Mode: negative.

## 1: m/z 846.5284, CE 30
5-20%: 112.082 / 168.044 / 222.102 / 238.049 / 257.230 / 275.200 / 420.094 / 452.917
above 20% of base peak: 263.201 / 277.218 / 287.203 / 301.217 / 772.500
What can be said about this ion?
Composition C47H77NO10P-; not identified further. Likely class: Glycerophospholipids. Retention 6.2 min.
Peak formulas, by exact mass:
168.044 C4H11NO4P-
238.049 C7H13NO6P-
263.201 C17H27O2-
277.218 C18H29O2-
287.203 C19H27O2-
301.217 C20H29O2-

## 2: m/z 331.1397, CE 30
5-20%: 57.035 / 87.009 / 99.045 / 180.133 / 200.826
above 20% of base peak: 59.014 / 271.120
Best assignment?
Composition C15H23O8-; not identified further. Retention 6.3 min.
Peak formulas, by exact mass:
57.035 C3H5O-
59.014 C2H3O2-
87.009 C3H3O3-
99.045 C5H7O2-

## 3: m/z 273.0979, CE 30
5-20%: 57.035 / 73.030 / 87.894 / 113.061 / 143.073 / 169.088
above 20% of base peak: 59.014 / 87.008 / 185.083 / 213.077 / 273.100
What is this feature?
Composition C12H17O7-; not identified further. Retention 6.3 min.
Peak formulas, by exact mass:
57.035 C3H5O-
59.014 C2H3O2-
73.030 C3H5O2-
87.008 C3H3O3- (C9H14O4 lost)
113.061 C6H9O2- (C6H8O5 lost)
169.088 C9H13O3- (C3H4O4 lost)
185.083 C9H13O4- (C3H4O3 lost)
213.077 C10H13O5- (C2H4O2 lost)
273.100 C12H17O7- precursor

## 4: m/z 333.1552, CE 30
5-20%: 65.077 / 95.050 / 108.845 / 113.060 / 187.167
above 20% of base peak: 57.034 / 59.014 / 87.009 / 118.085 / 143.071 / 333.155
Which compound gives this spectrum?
Composition C15H25O8-; not identified further. Retention 6.3 min.
Peak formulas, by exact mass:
57.034 C3H5O-
59.014 C2H3O2-
87.009 C3H3O3-
95.050 C6H7O-
113.060 C6H9O2-
143.071 C7H11O3- (C8H14O5 lost)
333.155 C15H25O8- precursor

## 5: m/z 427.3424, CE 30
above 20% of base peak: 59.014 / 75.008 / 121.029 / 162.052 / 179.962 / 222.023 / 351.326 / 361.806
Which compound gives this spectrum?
Composition C25H47O5-; not identified further. Another ion of the same compound would help confirm this. Retention 6.3 min.
Peak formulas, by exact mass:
59.014 C2H3O2-
75.008 C2H3O3-
121.029 C7H5O2-
351.326 C23H43O2- (C2H4O3 lost)

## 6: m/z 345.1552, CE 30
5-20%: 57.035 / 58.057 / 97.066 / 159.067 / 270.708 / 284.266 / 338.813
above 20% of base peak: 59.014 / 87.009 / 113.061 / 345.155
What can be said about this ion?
Composition C16H25O8-; not identified further. Retention 6.3 min.
Peak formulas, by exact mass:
57.035 C3H5O-
59.014 C2H3O2-
87.009 C3H3O3-
97.066 C6H9O-
113.061 C6H9O2-
159.067 C7H11O4- (C9H14O4 lost)
345.155 C16H25O8- precursor

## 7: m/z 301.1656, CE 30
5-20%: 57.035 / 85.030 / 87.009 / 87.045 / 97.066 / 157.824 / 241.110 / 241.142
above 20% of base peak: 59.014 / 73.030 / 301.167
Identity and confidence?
Composition C15H25O6-; not identified further. Retention 6.3 min.
Peak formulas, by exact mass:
57.035 C3H5O-
59.014 C2H3O2-
73.030 C3H5O2-
85.030 C4H5O2-
87.009 C3H3O3-
87.045 C4H7O2-
97.066 C6H9O-
301.167 C15H25O6- precursor

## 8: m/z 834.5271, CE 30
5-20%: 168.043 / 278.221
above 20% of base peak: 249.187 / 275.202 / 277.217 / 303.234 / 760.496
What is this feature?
PC 36:7, C44H74NO8P, [M+CH3COO]-; phosphatidylcholine by its class-specific fragments. Retention 6.3 min.
Peak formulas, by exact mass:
168.043 C4H11NO4P-
249.187 C16H25O2-
275.202 C18H27O2-
277.217 C18H29O2-
303.234 C20H31O2-

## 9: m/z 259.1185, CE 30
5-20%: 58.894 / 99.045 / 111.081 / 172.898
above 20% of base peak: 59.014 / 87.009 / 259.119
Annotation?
Composition C12H19O6-; not identified further. Retention 6.3 min.
Peak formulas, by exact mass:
59.014 C2H3O2-
87.009 C3H3O3- (C9H16O3 lost)
99.045 C5H7O2- (C7H12O4 lost)
111.081 C7H11O- (C5H8O5 lost)
259.119 C12H19O6- precursor

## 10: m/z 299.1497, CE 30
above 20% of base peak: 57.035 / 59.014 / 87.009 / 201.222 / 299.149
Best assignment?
Composition C15H23O6-; not identified further. Retention 6.3 min.
Peak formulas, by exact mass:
57.035 C3H5O-
59.014 C2H3O2-
87.009 C3H3O3-
299.149 C15H23O6- precursor

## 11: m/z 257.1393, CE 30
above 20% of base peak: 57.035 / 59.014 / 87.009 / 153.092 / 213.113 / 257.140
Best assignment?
Composition C13H21O5-; not identified further. Retention 6.3 min.
Peak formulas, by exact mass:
57.035 C3H5O-
59.014 C2H3O2- (C11H18O3 lost)
87.009 C3H3O3- (C10H18O2 lost)
153.092 C9H13O2- (C4H8O3 lost)
213.113 C11H17O4- (C2H4O lost)
257.140 C13H21O5- precursor

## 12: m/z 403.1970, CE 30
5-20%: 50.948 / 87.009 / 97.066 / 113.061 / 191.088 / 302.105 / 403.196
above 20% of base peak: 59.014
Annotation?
Composition C19H31O9-; not identified further. Retention 6.3 min.
Peak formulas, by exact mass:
59.014 C2H3O2-
87.009 C3H3O3-
97.066 C6H9O-
113.061 C6H9O2-
403.196 C19H31O9- precursor

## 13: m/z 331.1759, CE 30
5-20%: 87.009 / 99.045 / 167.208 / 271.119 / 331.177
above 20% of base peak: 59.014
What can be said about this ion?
Composition C16H27O7-; not identified further. Retention 6.3 min.
Peak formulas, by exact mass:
59.014 C2H3O2-
87.009 C3H3O3-
99.045 C5H7O2-
271.119 C13H19O6- (C3H8O lost)
331.177 C16H27O7- precursor

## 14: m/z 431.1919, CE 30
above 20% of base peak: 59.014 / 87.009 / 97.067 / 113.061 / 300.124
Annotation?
Composition C20H31O10-; not identified further. Retention 6.3 min.
Peak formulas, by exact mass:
59.014 C2H3O2-
87.009 C3H3O3-
97.067 C6H9O-
113.061 C6H9O2-

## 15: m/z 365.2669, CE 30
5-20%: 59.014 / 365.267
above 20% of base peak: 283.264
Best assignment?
Composition C20H38NaO4-; not identified further. Another ion of the same compound would help confirm this. Retention 6.3 min.
Peak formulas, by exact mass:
59.014 C2H3O2-
283.264 C18H35O2- (C2H3NaO2 lost)
365.267 C20H38NaO4- precursor

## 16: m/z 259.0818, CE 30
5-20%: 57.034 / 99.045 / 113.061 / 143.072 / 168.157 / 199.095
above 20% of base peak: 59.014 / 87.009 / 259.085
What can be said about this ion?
Composition C11H15O7-; not identified further. Retention 6.3 min.
Peak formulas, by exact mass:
57.034 C3H5O-
59.014 C2H3O2-
87.009 C3H3O3- (C8H12O4 lost)
99.045 C5H7O2- (C6H8O5 lost)
113.061 C6H9O2- (C5H6O5 lost)
143.072 C7H11O3- (C4H4O4 lost)
259.085 C11H15O7- precursor

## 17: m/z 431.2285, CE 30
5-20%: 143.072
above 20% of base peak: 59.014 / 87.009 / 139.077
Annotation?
Composition C21H35O9-; not identified further. Retention 6.3 min.
Peak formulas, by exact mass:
59.014 C2H3O2-
87.009 C3H3O3-
139.077 C8H11O2-
143.072 C7H11O3-

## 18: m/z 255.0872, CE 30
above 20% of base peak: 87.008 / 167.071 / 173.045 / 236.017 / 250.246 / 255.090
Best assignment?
Composition C12H15O6-; not identified further. Retention 6.3 min.
Peak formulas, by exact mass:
87.008 C3H3O3- (C9H12O3 lost)
167.071 C9H11O3- (C3H4O3 lost)
173.045 C7H9O5- (C5H6O lost)
255.090 C12H15O6- precursor

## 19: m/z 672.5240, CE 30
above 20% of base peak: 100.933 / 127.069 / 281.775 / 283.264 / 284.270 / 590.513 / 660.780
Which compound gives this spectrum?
Unassigned. Retention 6.3 min.

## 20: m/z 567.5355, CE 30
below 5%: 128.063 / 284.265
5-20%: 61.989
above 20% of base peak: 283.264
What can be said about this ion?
Composition C36H71O4-; not identified further. Retention 6.3 min.
Peak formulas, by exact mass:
283.264 C18H35O2-

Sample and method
Sample origin: Caenorhabditis elegans
MS platform: Thermo Orbitrap ID-X Tribrid
Study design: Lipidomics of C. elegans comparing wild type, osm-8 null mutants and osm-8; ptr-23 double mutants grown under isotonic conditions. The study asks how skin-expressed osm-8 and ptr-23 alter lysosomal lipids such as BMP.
Method: negative mode lipidomics, C18
Time: day 1 adult
Medium: NGM plates with OP50, 51 mM NaCl
Genotype: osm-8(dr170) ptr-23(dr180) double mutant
Material: whole worms (day 1 adults)
Project: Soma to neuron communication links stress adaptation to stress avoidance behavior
